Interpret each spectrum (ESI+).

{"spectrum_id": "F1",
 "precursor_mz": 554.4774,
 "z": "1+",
 "msms": [[76.0400,7,"C2H6NO2+"],[79.0550,2],[81.0705,10,"C6H9+"],[83.0862,10,"C6H11+"],[90.0555,100,"C3H8NO2+"],[93.0700,5,"C7H9+"],[95.0861,11,"C7H11+"],[97.1018,8,"C7H13+"],[105.0702,3],[107.0860,5,"C8H11+"],[109.1014,10,"C8H13+"],[111.1174,4,"C8H15+"],[121.1014,11],[123.1171,8,"C9H15+"],[135.1170,10,"C10H15+"],[149.1329,6,"C11H17+"],[205.1955,3],[219.2114,3],[223.2055,2],[237.2216,4,"C16H29O+"],[252.2337,5],[266.2477,2],[280.2271,3],[312.2531,36,"C18H34NO3+"],[326.2690,11,"C19H36NO3+"],[330.2636,13,"C18H36NO4+"],[340.2841,4,"C20H38NO3+"],[344.2798,4,"C19H38NO4+"]]}
Annotation: Ion C33H64NO5+, likely [M+H]+ of C33H63NO5; structure open. (p = 0.98). Observed at 741 s.
Candidates for C33H63NO5 [M+H]+, with the chance of each: COC(=O)CNC(=O)CC(CCCCCCCCCC(C)C)OC(=O)CCCCCCCCCCCC(C)C (in silico), p=21%; not listed, p=79%

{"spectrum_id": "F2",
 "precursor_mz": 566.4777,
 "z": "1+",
 "msms": [[79.0548,2],[81.0705,5,"C6H9+"],[83.0861,6,"C6H11+"],[90.0555,100,"C3H8NO2+"],[93.0703,3],[95.0860,4,"C7H11+"],[97.1016,5,"C7H13+"],[107.0858,3],[109.1015,3],[121.1014,8],[123.1170,2],[135.1169,7,"C10H15+"],[149.1325,3],[219.2105,4],[237.2212,10,"C16H29O+"],[266.2477,6,"C17H32NO+"],[294.2426,3],[326.2688,40,"C19H36NO3+"],[344.2794,11,"C19H38NO4+"]]}
Annotation: Ion formula C34H64NO5+; adduct and structure open. (p = 0.99). Observed at 742 s.

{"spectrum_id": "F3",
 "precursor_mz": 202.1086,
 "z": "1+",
 "msms": [[79.0297,9,"C4H3N2+"],[93.0452,8,"C5H5N2+"],[119.0605,3],[120.0558,24,"C6H6N3+"],[121.0638,6],[134.0715,7,"C7H8N3+"],[138.0659,3],[138.0914,2],[161.0822,100,"C8H9N4+"],[162.0901,3],[175.0977,3],[179.0927,14],[202.1087,26,"C10H12N5+ (precursor)"]]}
Annotation: Ion formula C10H12N5+; adduct and structure open. (p = 0.99). Observed at 749 s.

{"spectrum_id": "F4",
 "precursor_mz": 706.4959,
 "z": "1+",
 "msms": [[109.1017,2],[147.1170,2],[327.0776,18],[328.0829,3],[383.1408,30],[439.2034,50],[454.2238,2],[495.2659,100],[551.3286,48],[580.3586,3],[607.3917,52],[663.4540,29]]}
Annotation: Unknown. Observed at 749 s.

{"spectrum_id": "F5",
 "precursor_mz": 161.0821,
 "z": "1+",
 "msms": [[79.0297,20,"C4H3N2+"],[93.0453,17,"C5H5N2+"],[105.0704,3],[107.0609,3],[119.0606,2],[120.0559,100,"C6H6N3+"],[121.0637,59,"C6H7N3+•"],[134.0715,12,"C7H8N3+"],[138.0663,20],[161.0823,73,"C8H9N4+ (precursor)"]]}
Annotation: Ion formula C8H9N4+; adduct and structure open. (p = 1.00). Observed at 752 s.

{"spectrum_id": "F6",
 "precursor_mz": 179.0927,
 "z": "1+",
 "msms": [[81.0444,5,"C4H5N2+"],[83.0602,2],[95.0609,24,"C5H7N2+"],[96.0562,6,"C4H6N3+"],[97.0401,4],[97.0766,3],[105.0697,2],[110.0717,5,"C5H8N3+"],[111.0557,3],[119.0853,3],[120.0559,7,"C6H6N3+"],[121.0764,3],[122.0715,3],[123.0796,2],[124.0868,2],[133.1014,4],[136.0869,5,"C7H10N3+"],[137.0822,100,"C6H9N4+"],[138.0661,7,"C6H8N3O+"],[138.1026,8],[139.1102,2],[161.0825,6,"C8H9N4+"],[162.1025,7],[179.0936,19,"C8H11N4O+ (precursor)"]]}
Annotation: Ion formula C8H11N4O+; adduct and structure open. (p = 0.96). Observed at 752 s.

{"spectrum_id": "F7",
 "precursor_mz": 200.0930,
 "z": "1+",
 "msms": [[77.0138,5,"C4HN2+"],[80.0499,2],[81.0455,3],[105.0451,5,"C6H5N2+"],[107.0608,2],[109.0401,31],[113.0341,4],[118.0403,70,"C6H4N3+"],[120.0557,6,"C6H6N3+"],[121.0637,3],[122.0716,2],[126.0917,6],[132.0554,12,"C7H6N3+"],[133.0636,18,"C7H7N3+•"],[136.0506,79],[159.0666,100,"C8H7N4+"],[160.0742,68,"C8H8N4+•"],[173.0822,6,"C9H9N4+"],[177.0774,6],[178.8558,2],[200.0927,65,"C10H10N5+ (precursor)"]]}
Annotation: Ion formula C10H10N5+; adduct and structure open. (p = 0.93). Observed at 754 s.

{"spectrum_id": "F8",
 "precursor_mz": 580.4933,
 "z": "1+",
 "msms": [[81.0705,6,"C6H9+"],[83.0861,4,"C6H11+"],[90.0554,100,"C3H8NO2+"],[93.0703,3],[95.0859,7,"C7H11+"],[97.1016,6,"C7H13+"],[107.0858,3],[109.1014,4],[111.1171,2],[121.1013,7],[123.1170,3],[135.1168,6,"C10H15+"],[149.1325,3],[233.2263,4,"C17H29+"],[251.2365,3],[280.2634,5,"C18H34NO+"],[308.2583,3],[326.2686,4],[340.2844,39,"C20H38NO3+"],[358.2949,10,"C20H40NO4+"]]}
Annotation: Ion formula C35H66NO5+; adduct and structure open. Class: Carboxylic acids and derivatives. (p = 1.00). Observed at 772 s.

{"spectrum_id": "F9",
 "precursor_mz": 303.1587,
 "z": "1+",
 "msms": [[84.9603,37],[90.9772,47],[95.0863,22,"C7H11+"],[107.0861,16,"C8H11+"],[109.1017,16,"C8H13+"],[119.0859,25,"C9H11+"],[123.0806,19,"C8H11O+"],[157.1014,17,"C12H13+"],[165.0893,19],[171.1174,16,"C13H15+"],[173.0961,28,"C12H13O+"],[187.1115,25,"C13H15O+"],[197.0965,18,"C14H13O+"],[197.1331,17,"C15H17+"],[201.0899,25],[211.1117,18,"C15H15O+"],[211.1482,19,"C16H19+"],[225.1284,27,"C16H17O+"],[229.1224,22,"C15H17O2+"],[238.8726,16],[243.1375,37,"C16H19O2+"],[256.8828,40],[257.1541,40,"C17H21O2+"],[271.1340,19,"C17H19O3+"],[285.1142,21],[285.1491,56,"C18H21O3+"],[285.1847,23],[303.1592,100,"C18H23O4+ (precursor)"]]}
Annotation: Ion formula C18H23O4+; adduct and structure open. (p = 0.99). Observed at 803 s.

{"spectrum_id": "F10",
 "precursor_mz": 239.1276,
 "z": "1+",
 "msms": [[89.0603,46,"C4H9O2+"],[90.9772,32],[93.0704,27,"C7H9+"],[95.0860,37,"C7H11+"],[105.0702,37,"C8H9+"],[107.0858,36,"C8H11+"],[109.0652,32,"C7H9O+"],[109.1017,33,"C8H13+"],[119.0858,60,"C9H11+"],[121.1012,35],[123.0808,45,"C8H11O+"],[133.1013,74],[135.0805,29],[137.0962,34,"C9H13O+"],[147.0807,34,"C10H11O+"],[147.1168,47,"C11H15+"],[151.0758,29,"C9H11O2+"],[151.1116,32,"C10H15O+"],[161.0961,71,"C11H13O+"],[161.1326,31,"C12H17+"],[165.0913,36,"C10H13O2+"],[175.1118,63,"C12H15O+"],[179.1064,66,"C11H15O2+"],[193.1218,81,"C12H17O2+"],[203.1068,42,"C13H15O2+"],[221.1164,100,"C13H17O3+"],[221.1520,36],[239.1278,50,"C13H19O4+ (precursor)"]]}
Annotation: Ion C13H19O4+, likely [M+H]+ of C13H18O4; structure open. (p = 0.97). Observed at 838 s.

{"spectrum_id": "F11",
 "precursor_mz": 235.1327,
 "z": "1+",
 "msms": [[81.0705,20,"C6H9+"],[93.0703,20,"C7H9+"],[95.0861,23,"C7H11+"],[105.0702,44,"C8H9+"],[107.0862,24,"C8H11+"],[119.0857,45,"C9H11+"],[121.1014,20],[131.0859,25,"C10H11+"],[133.1013,46],[143.0857,20,"C11H11+"],[145.1012,28],[147.0805,34,"C10H11O+"],[147.1169,45,"C11H15+"],[157.1010,22,"C12H13+"],[161.0596,20,"C10H9O2+"],[161.0961,45,"C11H13O+"],[161.1325,42,"C12H17+"],[171.1167,22,"C13H15+"],[175.0749,42,"C11H11O2+"],[175.1117,66,"C12H15O+"],[175.1483,34],[189.0905,36,"C12H13O2+"],[189.1273,71,"C13H17O+"],[189.1633,28],[217.0853,44],[217.1218,68,"C14H17O2+"],[217.1578,35],[235.1337,100,"C14H19O3+ (precursor)"]]}
Annotation: Ion formula C14H19O3+; adduct and structure open. (p = 1.00). Observed at 860 s.

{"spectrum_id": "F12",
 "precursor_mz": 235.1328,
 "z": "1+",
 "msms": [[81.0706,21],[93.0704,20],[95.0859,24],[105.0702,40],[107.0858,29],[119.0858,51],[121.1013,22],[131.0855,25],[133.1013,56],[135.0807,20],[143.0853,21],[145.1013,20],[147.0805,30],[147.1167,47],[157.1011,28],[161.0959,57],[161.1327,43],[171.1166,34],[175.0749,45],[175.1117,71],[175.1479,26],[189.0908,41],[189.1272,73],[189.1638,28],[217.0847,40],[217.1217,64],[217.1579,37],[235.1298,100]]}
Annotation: Unassigned. Observed at 866 s.

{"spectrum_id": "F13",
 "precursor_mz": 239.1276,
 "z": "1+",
 "msms": [[89.0603,100,"C4H9O2+"],[90.9772,35],[93.0703,33,"C7H9+"],[95.0861,39,"C7H11+"],[105.0703,47,"C8H9+"],[107.0860,47,"C8H11+"],[109.0654,34,"C7H9O+"],[109.1016,37,"C8H13+"],[119.0858,64,"C9H11+"],[121.1014,32],[123.0808,37,"C8H11O+"],[133.0862,42],[133.1012,84],[135.0805,31],[137.0963,33,"C9H13O+"],[147.0806,29,"C10H11O+"],[147.1169,45,"C11H15+"],[151.0752,29,"C9H11O2+"],[161.0963,51,"C11H13O+"],[161.1326,34,"C12H17+"],[165.0906,30,"C10H13O2+"],[175.1115,66,"C12H15O+"],[179.1065,89,"C11H15O2+"],[193.1221,94,"C12H17O2+"],[203.1068,47,"C13H15O2+"],[221.1160,95],[221.1515,41],[239.1274,56,"C13H19O4+ (precursor)"]]}
Annotation: Ion C13H19O4+, likely [M+H]+ of C13H18O4; structure open. (p = 0.93). Observed at 872 s.

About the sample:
Source given for the study: environmental samples
Acquired on: Q Exactive
Preparation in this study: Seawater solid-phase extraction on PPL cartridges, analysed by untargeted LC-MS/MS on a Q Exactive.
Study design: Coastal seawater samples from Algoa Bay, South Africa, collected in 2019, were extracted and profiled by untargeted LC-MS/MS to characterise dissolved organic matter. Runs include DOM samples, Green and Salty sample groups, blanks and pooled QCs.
Extract: PPL solid-phase extraction
Material: coastal sea water DOM
Data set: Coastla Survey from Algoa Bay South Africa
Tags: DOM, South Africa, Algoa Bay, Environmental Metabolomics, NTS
